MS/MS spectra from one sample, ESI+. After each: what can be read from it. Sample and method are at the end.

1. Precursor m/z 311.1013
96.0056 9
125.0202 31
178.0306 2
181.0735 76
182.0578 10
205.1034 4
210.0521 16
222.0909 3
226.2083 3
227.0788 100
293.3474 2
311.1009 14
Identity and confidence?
Likely formula C15H16N2O4 ([M+Na]+, ion C15H16N2NaO4+). Class: Carboxylic acids and derivatives. Estimated probability 0.99. RT = 3.7 min.
Assigned peaks: 311.1009 = C15H16N2NaO4+ precursor | 227.0788 = C11H12N2NaO2+ | 210.0521 = C11H9NNaO2+ | 182.0578 = C10H9NNaO+ | 181.0735 = C10H10N2Na+ | 125.0202 = C4H6NaO3+ | 96.0056 = C2H3NNaO2+
Ranked candidates for C15H16N2O4 [M+Na]+: 3-(1H-indol-3-yl)-2-(3-oxobutanoylamino)propanoic acid, CC(=O)CC(=O)NC(Cc1c[nH]c2ccccc12)C(=O)O, p=0.50 | 3-(1H-indol-3-yl)-2-(4-oxobutanoylamino)propanoic acid, O=CCCC(=O)NC(Cc1c[nH]c2ccccc12)C(=O)O, p=0.19 | other, p=0.31

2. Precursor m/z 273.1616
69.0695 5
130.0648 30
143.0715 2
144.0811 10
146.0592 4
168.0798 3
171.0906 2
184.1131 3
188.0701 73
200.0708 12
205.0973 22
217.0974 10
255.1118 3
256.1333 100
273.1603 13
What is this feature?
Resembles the [M+H]+ spectrum of *NC(Cc1c[nH]c2ccccc12)C(=O)O with * = one 8:1 alkyl chain (m/z 315.2067); the precursor differs by -C3H6. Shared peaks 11, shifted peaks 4. That gives C16H20N2O2 ([M+H]+). Treat the relationship as a lead only. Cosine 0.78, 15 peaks. RT = 3.8 min.
Assigned peaks: 273.1603 = C16H21N2O2+ precursor | 256.1333 = C16H18NO2+ | 205.0973 = C11H13N2O2+ | 200.0708 = C12H10NO2+ | 188.0701 = C11H10NO2+ | 168.0798 = C12H10N+ | 146.0592 = C9H8NO+ | 144.0811 = C10H10N+ | 130.0648 = C9H8N+ | 69.0695 = C5H9+

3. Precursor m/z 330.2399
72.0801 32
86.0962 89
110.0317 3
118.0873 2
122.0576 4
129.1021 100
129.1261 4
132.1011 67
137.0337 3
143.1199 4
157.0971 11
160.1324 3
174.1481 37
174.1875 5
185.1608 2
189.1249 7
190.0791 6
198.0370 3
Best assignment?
Likely formula C16H31N3O4 ([M+H]+, ion C16H32N3O4+). Estimated probability 0.94. RT = 3.9 min.
Assigned peaks: 174.1481 = C9H20NO2+ | 157.0971 = C7H13N2O2+ | 132.1011 = C6H14NO2+ | 129.1021 = C6H13N2O+ | 86.0962 = C5H12N+ | 72.0801 = C4H10N+

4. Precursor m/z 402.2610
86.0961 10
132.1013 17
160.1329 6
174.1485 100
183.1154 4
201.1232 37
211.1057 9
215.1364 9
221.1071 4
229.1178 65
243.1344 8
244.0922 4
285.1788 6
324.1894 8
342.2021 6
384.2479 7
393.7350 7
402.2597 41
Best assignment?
Likely formula C19H35N3O6 ([M+H]+, ion C19H36N3O6+). Class: Polypeptides. Estimated probability 0.92. RT = 3.9 min.
Assigned peaks: 402.2597 = C19H36N3O6+ precursor | 384.2479 = C19H34N3O5+ | 342.2021 = C16H28N3O5+ | 324.1894 = C16H26N3O4+ | 285.1788 = C14H25N2O4+ | 244.0922 = C9H14N3O5+ | 243.1344 = C11H19N2O4+ | 229.1178 = C10H17N2O4+ | 201.1232 = C9H17N2O3+ | 183.1154 = C14H15+ | 174.1485 = C9H20NO2+ | 160.1329 = C8H18NO2+ | 132.1013 = C6H14NO2+ | 86.0961 = C5H12N+

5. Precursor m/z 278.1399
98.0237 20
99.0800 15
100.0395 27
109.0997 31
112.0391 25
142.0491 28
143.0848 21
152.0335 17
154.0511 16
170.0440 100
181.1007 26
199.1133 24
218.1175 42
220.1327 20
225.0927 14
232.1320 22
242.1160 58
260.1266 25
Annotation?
Likely formula C15H19NO4 ([M+H]+, ion C15H20NO4+). Estimated probability 0.82. RT = 4.0 min.
Assigned peaks: 260.1266 = C15H18NO3+ | 242.1160 = C15H16NO2+ | 232.1320 = C14H18NO2+ | 220.1327 = C13H18NO2+ | 218.1175 = C13H16NO2+ | 181.1007 = C14H13+ | 170.0440 = C7H8NO4+ | 152.0335 = C7H6NO3+ | 143.0848 = C11H11+ | 142.0491 = C6H8NO3+ | 112.0391 = C5H6NO2+ | 100.0395 = C4H6NO2+ | 99.0800 = C6H11O+ | 98.0237 = C4H4NO2+

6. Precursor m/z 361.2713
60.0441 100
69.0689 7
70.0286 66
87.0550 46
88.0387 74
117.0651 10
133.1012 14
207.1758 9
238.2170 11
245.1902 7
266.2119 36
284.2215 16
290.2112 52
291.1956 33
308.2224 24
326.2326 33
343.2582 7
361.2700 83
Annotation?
Likely formula C18H36N2O5 ([M+H]+, ion C18H37N2O5+). Estimated probability 0.95. RT = 4.2 min.
Assigned peaks: 361.2700 = C18H37N2O5+ precursor | 343.2582 = C18H35N2O4+ | 326.2326 = C18H32NO4+ | 308.2224 = C18H30NO3+ | 290.2112 = C18H28NO2+ | 284.2215 = C16H30NO3+ | 266.2119 = C16H28NO2+ | 245.1902 = C17H25O+ | 238.2170 = C15H28NO+ | 133.1012 = C10H13+ | 117.0651 = C4H9N2O2+ | 88.0387 = C3H6NO2+ | 87.0550 = C3H7N2O+ | 70.0286 = C3H4NO+ | 69.0689 = C5H9+ | 60.0441 = C2H6NO+

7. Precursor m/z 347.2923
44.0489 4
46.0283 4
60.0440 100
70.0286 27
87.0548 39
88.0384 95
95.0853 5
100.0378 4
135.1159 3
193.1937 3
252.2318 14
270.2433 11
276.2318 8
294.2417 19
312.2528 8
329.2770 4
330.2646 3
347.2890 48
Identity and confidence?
The ion is C18H39N2O4+. Estimated probability 0.99. RT = 4.2 min.
Assigned peaks: 347.2890 = C18H39N2O4+ precursor | 329.2770 = C18H37N2O3+ | 312.2528 = C18H34NO3+ | 294.2417 = C18H32NO2+ | 276.2318 = C18H30NO+ | 270.2433 = C16H32NO2+ | 252.2318 = C16H30NO+ | 95.0853 = C7H11+ | 88.0384 = C3H6NO2+ | 87.0548 = C3H7N2O+ | 70.0286 = C3H4NO+ | 60.0440 = C2H6NO+ | 44.0489 = C2H6N+

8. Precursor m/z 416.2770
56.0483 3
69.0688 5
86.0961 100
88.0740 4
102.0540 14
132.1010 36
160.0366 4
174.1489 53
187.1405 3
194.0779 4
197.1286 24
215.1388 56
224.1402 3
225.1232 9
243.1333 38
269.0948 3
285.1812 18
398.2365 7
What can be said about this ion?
Likely formula C20H37N3O6 ([M+H]+, ion C20H38N3O6+). Class: Polypeptides. Estimated probability 0.97. RT = 4.3 min.
Assigned peaks: 285.1812 = C14H25N2O4+ | 243.1333 = C11H19N2O4+ | 225.1232 = C11H17N2O3+ | 215.1388 = C10H19N2O3+ | 197.1286 = C10H17N2O2+ | 174.1489 = C9H20NO2+ | 132.1010 = C6H14NO2+ | 102.0540 = C4H8NO2+ | 86.0961 = C5H12N+ | 69.0688 = C5H9+

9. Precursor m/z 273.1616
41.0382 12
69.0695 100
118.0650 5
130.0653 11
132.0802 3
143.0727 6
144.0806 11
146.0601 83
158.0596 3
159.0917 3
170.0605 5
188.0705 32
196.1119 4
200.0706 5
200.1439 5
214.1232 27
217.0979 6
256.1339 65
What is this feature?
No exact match. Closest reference: *NC(Cc1c[nH]c2ccccc12)C(=O)O with * = one 8:1 alkyl chain ([M+H]+ 315.2067), shifted by -42.0470 (-C3H6). (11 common, 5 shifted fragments) Likely C16H20N2O2, observed as [M+H]+. The scaffold is a hypothesis. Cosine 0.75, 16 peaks. RT = 4.3 min.
Assigned peaks: 256.1339 = C16H18NO2+ | 214.1232 = C14H16NO+ | 200.1439 = C14H18N+ | 200.0706 = C12H10NO2+ | 196.1119 = C14H14N+ | 188.0705 = C11H10NO2+ | 170.0605 = C11H8NO+ | 159.0917 = C10H11N2+ | 146.0601 = C9H8NO+ | 144.0806 = C10H10N+ | 132.0802 = C9H10N+ | 130.0653 = C9H8N+ | 118.0650 = C8H8N+ | 69.0695 = C5H9+

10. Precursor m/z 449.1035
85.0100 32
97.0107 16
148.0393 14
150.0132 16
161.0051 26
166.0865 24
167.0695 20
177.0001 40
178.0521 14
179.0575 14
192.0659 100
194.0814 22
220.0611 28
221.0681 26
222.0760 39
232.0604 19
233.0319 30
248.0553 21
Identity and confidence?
Likely formula C20H20N2O8S ([M+H]+, ion C20H21N2O8S+). Estimated probability 0.98. RT = 4.3 min.
Assigned peaks: 248.0553 = C12H10NO5+ | 233.0319 = C5H13O8S+ | 232.0604 = C12H10NO4+ | 222.0760 = C11H12NO4+ | 221.0681 = C11H11NO4+• | 220.0611 = C11H10NO4+ | 194.0814 = C10H12NO3+ | 192.0659 = C10H10NO3+ | 179.0575 = C9H9NO3+• | 177.0001 = C9H5O2S+ | 167.0695 = C9H11O3+ | 166.0865 = C9H12NO2+ | 161.0051 = C9H5OS+ | 150.0132 = C8H6OS+• | 148.0393 = C8H6NO2+ | 97.0107 = C5H5S+ | 85.0100 = C4H5S+
Ranked candidates for C20H20N2O8S [M+H]+: Aspergillazine A, COc1ccc2cc(NC(=O)C34CC5(O)C(C=CC(O)C5ON3)S4)c(=O)oc2c1OC, p=0.29 | COc1ccc2cc(NC(=O)C3=NOC4C(O)C=CC(S)C4(O)C3)c(=O)oc2c1OC, p=0.11 | other, p=0.60

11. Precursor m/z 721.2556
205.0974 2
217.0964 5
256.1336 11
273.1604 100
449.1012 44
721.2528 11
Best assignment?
Unknown. RT = 4.3 min

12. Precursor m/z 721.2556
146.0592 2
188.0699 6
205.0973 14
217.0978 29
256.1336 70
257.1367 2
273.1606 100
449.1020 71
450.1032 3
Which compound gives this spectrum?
Unknown. RT = 4.3 min

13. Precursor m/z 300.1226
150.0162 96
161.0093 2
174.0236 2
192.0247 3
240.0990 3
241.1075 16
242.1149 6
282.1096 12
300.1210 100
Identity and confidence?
Likely formula C15H19NO4 ([M+Na]+, ion C15H19NNaO4+). Estimated probability 0.97. RT = 4.5 min.
Assigned peaks: 300.1210 = C15H19NNaO4+ precursor | 282.1096 = C15H17NNaO3+ | 242.1149 = C13H17NNaO2+ | 150.0162 = C5H5NNaO3+

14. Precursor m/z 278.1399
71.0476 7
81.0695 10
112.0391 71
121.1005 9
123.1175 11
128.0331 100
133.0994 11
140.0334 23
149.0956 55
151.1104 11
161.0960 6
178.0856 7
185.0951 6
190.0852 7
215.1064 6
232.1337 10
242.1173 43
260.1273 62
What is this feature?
Likely formula C15H19NO4 ([M+H]+, ion C15H20NO4+). Estimated probability 0.77. RT = 4.6 min.
Assigned peaks: 260.1273 = C15H18NO3+ | 242.1173 = C15H16NO2+ | 232.1337 = C14H18NO2+ | 215.1064 = C14H15O2+ | 190.0852 = C11H12NO2+ | 185.0951 = C13H13O+ | 178.0856 = C10H12NO2+ | 161.0960 = C11H13O+ | 151.1104 = C10H15O+ | 149.0956 = C10H13O+ | 140.0334 = C6H6NO3+ | 128.0331 = C5H6NO3+ | 123.1175 = C9H15+ | 121.1005 = C9H13+ | 112.0391 = C5H6NO2+ | 81.0695 = C6H9+

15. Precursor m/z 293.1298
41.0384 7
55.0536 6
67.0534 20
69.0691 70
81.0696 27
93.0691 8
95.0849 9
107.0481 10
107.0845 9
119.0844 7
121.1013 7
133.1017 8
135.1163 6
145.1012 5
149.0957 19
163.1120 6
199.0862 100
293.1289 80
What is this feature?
Likely formula C18H16N2O2 ([M+H]+, ion C18H17N2O2+). Estimated probability 0.96. RT = 4.6 min.
Assigned peaks: 293.1289 = C18H17N2O2+ precursor | 199.0862 = C12H11N2O+ | 149.0957 = C10H13O+ | 145.1012 = C11H13+ | 133.1017 = C10H13+ | 119.0844 = C9H11+ | 107.0845 = C8H11+ | 107.0481 = C7H7O+ | 95.0849 = C7H11+ | 93.0691 = C7H9+ | 81.0696 = C6H9+ | 69.0691 = C5H9+ | 67.0534 = C5H7+ | 55.0536 = C4H7+ | 41.0384 = C3H5+
Ranked candidates for C18H16N2O2 [M+H]+: 4-({5-[(4-hydroxyphenyl)methyl]pyrazin-2-yl}methyl)phenol, Oc1ccc(Cc2cnc(Cc3ccc(O)cc3)cn2)cc1, p=0.39 | Lentzeacin C, Oc1ccc(Cc2cncc(Cc3ccc(O)cc3)n2)cc1, p=0.21 | other, p=0.40

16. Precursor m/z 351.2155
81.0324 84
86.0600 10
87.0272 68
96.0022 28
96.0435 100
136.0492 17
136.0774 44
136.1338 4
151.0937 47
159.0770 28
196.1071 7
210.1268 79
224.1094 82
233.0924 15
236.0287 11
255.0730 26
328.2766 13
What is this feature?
Unassigned. RT = 4.6 min

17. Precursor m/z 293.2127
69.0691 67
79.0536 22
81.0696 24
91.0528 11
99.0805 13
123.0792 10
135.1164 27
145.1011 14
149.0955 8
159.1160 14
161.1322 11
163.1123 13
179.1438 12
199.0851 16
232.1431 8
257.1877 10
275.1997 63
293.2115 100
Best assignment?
The ion is C18H29O3+. Estimated probability 1.00. RT = 4.6 min.
Assigned peaks: 293.2115 = C18H29O3+ precursor | 275.1997 = C18H27O2+ | 257.1877 = C18H25O+ | 179.1438 = C12H19O+ | 163.1123 = C11H15O+ | 161.1322 = C12H17+ | 159.1160 = C12H15+ | 149.0955 = C10H13O+ | 145.1011 = C11H13+ | 135.1164 = C10H15+ | 123.0792 = C8H11O+ | 99.0805 = C6H11O+ | 81.0696 = C6H9+ | 79.0536 = C6H7+ | 69.0691 = C5H9+

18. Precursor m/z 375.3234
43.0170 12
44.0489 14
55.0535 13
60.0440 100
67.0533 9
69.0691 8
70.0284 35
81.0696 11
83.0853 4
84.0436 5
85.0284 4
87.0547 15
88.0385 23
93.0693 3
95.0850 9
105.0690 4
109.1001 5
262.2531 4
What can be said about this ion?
Likely formula C20H42N2O4 ([M+H]+, ion C20H43N2O4+). Estimated probability 0.93. RT = 4.8 min.
Assigned peaks: 109.1001 = C8H13+ | 95.0850 = C7H11+ | 88.0385 = C3H6NO2+ | 87.0547 = C3H7N2O+ | 84.0436 = C4H6NO+ | 83.0853 = C6H11+ | 81.0696 = C6H9+ | 70.0284 = C3H4NO+ | 69.0691 = C5H9+ | 67.0533 = C5H7+ | 60.0440 = C2H6NO+ | 55.0535 = C4H7+ | 44.0489 = C2H6N+ | 43.0170 = C2H3O+

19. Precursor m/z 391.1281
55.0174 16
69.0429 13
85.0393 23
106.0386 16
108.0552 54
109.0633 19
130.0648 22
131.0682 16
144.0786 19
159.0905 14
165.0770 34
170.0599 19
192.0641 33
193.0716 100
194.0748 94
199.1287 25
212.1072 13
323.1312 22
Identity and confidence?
Likely formula C20H20N2O5 ([M+Na]+, ion C20H20N2NaO5+). Another ion of the same compound would help confirm this. Estimated probability 0.91. RT = 4.9 min.
Assigned peaks: 212.1072 = C14H14NO+ | 192.0641 = C10H10NO3+ | 170.0599 = C11H8NO+ | 165.0770 = C9H11NO2+• | 159.0905 = C10H11N2+ | 144.0786 = C8H11NNa+ | 130.0648 = C9H8N+ | 109.0633 = C5H10NaO+ | 85.0393 = C3H5N2O+ | 55.0174 = C3H3O+

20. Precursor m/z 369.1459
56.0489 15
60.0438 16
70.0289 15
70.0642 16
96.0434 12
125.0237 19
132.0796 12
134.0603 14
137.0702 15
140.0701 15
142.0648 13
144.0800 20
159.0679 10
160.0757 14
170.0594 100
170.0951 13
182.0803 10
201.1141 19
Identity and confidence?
Best ion formula, uncertain: C20H21N2O5+. Estimated probability 0.57. RT = 4.9 min.
Assigned peaks: 201.1141 = C13H15NO+• | 182.0803 = C9H12NO3+ | 170.0951 = C12H12N+ | 170.0594 = C11H8NO+ | 160.0757 = C10H10NO+ | 159.0679 = C10H9NO+• | 144.0800 = C10H10N+ | 142.0648 = C10H8N+ | 140.0701 = C7H10NO2+ | 137.0702 = C7H9N2O+ | 134.0603 = C8H8NO+ | 132.0796 = C9H10N+ | 125.0237 = C6H5O3+ | 96.0434 = C5H6NO+ | 70.0642 = C4H8N+ | 70.0289 = C3H4NO+ | 60.0438 = C2H6NO+ | 56.0489 = C3H6N+

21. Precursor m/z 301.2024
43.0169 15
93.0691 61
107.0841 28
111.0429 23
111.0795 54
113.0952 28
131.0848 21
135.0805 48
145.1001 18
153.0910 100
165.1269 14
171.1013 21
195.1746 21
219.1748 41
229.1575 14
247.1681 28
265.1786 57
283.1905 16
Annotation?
Likely formula C16H28O5 ([M+H]+, ion C16H29O5+). Estimated probability 0.73. RT = 4.9 min.
Assigned peaks: 283.1905 = C16H27O4+ | 265.1786 = C16H25O3+ | 247.1681 = C16H23O2+ | 229.1575 = C16H21O+ | 219.1748 = C15H23O+ | 195.1746 = C13H23O+ | 171.1013 = C9H15O3+ | 165.1269 = C11H17O+ | 153.0910 = C9H13O2+ | 145.1001 = C11H13+ | 135.0805 = C9H11O+ | 131.0848 = C10H11+ | 113.0952 = C7H13O+ | 111.0795 = C7H11O+ | 111.0429 = C6H7O2+ | 107.0841 = C8H11+ | 93.0691 = C7H9+ | 43.0169 = C2H3O+

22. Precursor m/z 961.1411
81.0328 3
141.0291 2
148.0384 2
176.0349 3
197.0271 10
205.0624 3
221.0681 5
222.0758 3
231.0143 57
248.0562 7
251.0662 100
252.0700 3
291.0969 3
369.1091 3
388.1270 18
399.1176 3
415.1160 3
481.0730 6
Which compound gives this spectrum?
Not annotated. RT = 5.0 min

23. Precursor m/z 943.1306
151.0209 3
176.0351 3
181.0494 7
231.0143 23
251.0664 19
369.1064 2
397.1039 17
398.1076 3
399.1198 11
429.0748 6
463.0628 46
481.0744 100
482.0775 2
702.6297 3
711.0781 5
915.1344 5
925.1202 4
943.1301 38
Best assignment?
Unassigned. RT = 5.0 min

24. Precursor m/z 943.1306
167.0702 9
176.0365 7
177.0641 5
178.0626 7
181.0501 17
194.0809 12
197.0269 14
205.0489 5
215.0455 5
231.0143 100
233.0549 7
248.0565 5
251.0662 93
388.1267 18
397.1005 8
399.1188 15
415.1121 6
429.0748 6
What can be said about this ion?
No confident match or formula. RT = 5.0 min

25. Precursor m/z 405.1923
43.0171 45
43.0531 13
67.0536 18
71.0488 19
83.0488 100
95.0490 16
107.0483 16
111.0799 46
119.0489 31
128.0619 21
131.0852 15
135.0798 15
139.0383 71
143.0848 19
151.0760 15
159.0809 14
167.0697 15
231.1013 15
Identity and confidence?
Formula C22H28O7, ion [M+H]+. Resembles Asteltoxin C (COc1cc(=O)oc(C=CC=CC=CC2OC3OC(C)C(C)(O)C3(C)C2O)c1C) but not peak for peak; possibly an isomer. (Organoheterocyclic compounds > Furofurans). RT = 5.0 min.
Assigned peaks: 167.0697 = C9H11O3+ | 159.0809 = C11H11O+ | 151.0760 = C9H11O2+ | 143.0848 = C11H11+ | 139.0383 = C7H7O3+ | 131.0852 = C10H11+ | 128.0619 = C10H8+• | 119.0489 = C8H7O+ | 111.0799 = C7H11O+ | 107.0483 = C7H7O+ | 95.0490 = C6H7O+ | 83.0488 = C5H7O+ | 71.0488 = C4H7O+ | 67.0536 = C5H7+ | 43.0171 = C2H3O+

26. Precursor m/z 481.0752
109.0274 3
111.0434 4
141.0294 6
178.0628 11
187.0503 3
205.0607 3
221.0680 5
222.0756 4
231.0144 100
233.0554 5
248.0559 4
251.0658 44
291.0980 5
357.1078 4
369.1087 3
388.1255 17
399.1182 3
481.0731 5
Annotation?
Likely formula C20H20N2O8S2 ([M+H]+, ion C20H21N2O8S2+). Estimated probability 0.91. RT = 5.1 min.
Assigned peaks: 481.0731 = C20H21N2O8S2+ precursor | 388.1255 = C19H20N2O7+• | 233.0554 = C11H9N2O4+ | 178.0628 = C10H10O3+• | 141.0294 = C5H5N2O3+ | 111.0434 = C6H7O2+
Ranked candidates for C20H20N2O8S2 [M+H]+: Gliovirin, COc1ccc(C2SSC34CC56OC5C=CC(O)C6ON3C(=O)C2NC4=O)c(O)c1OC, p=0.32 | COc1ccc(C=C2NC(=O)C34CC5(O)C(O)C=CC(SS3)C5ON4C2=O)c(O)c1OC, p=0.08 | COc1cc(C2SSC34CC56OC5C=CC(O)C6ON3C(=O)C2N=C4O)cc(O)c1OC, p=0.06 | other, p=0.54

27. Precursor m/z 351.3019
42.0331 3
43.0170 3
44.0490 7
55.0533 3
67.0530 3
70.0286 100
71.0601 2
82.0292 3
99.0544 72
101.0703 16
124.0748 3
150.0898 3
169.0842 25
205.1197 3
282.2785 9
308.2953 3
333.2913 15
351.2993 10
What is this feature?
Best ion formula, uncertain: C21H39N2O2+. Estimated probability 0.73. RT = 5.1 min.
Assigned peaks: 351.2993 = C21H39N2O2+ precursor | 333.2913 = C21H37N2O+ | 282.2785 = C18H36NO+ | 101.0703 = C4H9N2O+ | 99.0544 = C4H7N2O+ | 70.0286 = C3H4NO+ | 44.0490 = C2H6N+

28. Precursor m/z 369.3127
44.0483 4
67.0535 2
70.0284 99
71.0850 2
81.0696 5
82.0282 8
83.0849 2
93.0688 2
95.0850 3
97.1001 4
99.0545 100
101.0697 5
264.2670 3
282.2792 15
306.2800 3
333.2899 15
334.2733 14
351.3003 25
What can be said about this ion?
Likely formula C21H40N2O3 ([M+H]+, ion C21H41N2O3+). Estimated probability 0.84. RT = 5.1 min.
Assigned peaks: 351.3003 = C21H39N2O2+ | 334.2733 = C21H36NO2+ | 333.2899 = C21H37N2O+ | 282.2792 = C18H36NO+ | 101.0697 = C4H9N2O+ | 99.0545 = C4H7N2O+ | 97.1001 = C7H13+ | 82.0282 = C4H4NO+ | 81.0696 = C6H9+ | 70.0284 = C3H4NO+

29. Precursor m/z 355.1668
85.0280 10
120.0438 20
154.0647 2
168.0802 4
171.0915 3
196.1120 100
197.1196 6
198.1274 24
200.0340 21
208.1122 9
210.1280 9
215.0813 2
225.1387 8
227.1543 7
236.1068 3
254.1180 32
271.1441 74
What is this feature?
Likely formula C20H22N2O4 ([M+H]+, ion C20H23N2O4+). Estimated probability 0.99. RT = 5.2 min.
Assigned peaks: 271.1441 = C16H19N2O2+ | 254.1180 = C16H16NO2+ | 227.1543 = C15H19N2+ | 225.1387 = C15H17N2+ | 210.1280 = C15H16N+ | 208.1122 = C15H14N+ | 200.0340 = C11H6NO3+ | 198.1274 = C14H16N+ | 196.1120 = C14H14N+ | 120.0438 = C7H6NO+ | 85.0280 = C4H5O2+

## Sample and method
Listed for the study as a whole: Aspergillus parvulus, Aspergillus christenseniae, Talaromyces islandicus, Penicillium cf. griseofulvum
Instrument: 6545 Q-TOF LC/MS
Project: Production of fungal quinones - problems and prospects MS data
